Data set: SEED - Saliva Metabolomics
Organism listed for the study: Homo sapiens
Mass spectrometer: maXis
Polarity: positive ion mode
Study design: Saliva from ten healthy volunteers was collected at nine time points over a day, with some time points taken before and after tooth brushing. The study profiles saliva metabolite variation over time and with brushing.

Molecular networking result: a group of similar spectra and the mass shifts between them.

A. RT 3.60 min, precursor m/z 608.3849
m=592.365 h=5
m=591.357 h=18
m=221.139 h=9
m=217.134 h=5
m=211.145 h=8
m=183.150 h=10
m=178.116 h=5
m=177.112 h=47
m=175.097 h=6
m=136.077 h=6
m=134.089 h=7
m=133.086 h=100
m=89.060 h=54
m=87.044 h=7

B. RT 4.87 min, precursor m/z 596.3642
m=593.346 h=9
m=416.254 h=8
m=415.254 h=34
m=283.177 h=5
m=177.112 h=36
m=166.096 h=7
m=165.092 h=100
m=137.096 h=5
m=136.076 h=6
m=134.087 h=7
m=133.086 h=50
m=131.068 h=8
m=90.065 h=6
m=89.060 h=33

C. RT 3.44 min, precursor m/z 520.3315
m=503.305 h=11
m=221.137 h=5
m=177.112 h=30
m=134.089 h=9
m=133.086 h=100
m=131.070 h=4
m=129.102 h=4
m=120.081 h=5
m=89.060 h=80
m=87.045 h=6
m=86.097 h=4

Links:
A vs C: delta m/z 88.053, +C4H8O2
B vs C: delta m/z 76.033, +C6H4

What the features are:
C: Fragments: 503.305 C22H47O12+, 177.112 C8H17O4+, 133.086 C6H13O3+, 131.070 C6H11O3+, 89.060 C4H9O2+, 87.045 C4H7O2+. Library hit: undecaethylene glycol; C22H46O12; [M+NH4]+; C(COCCO)OCCOCCOCCOCCOCCOCCOCCOCCOCCO.
A: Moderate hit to HO-PEG13-OH, C(COCCOCCOCCOCCOCCOCCOCCOCCOCCOCCOCCO)OCCO; C26H54O14 as [M+NH4]+. The formula is firmer than the structure.
B: analog of C with +C6H4: C28H50O12 as [M+NH4]+ (level 3).
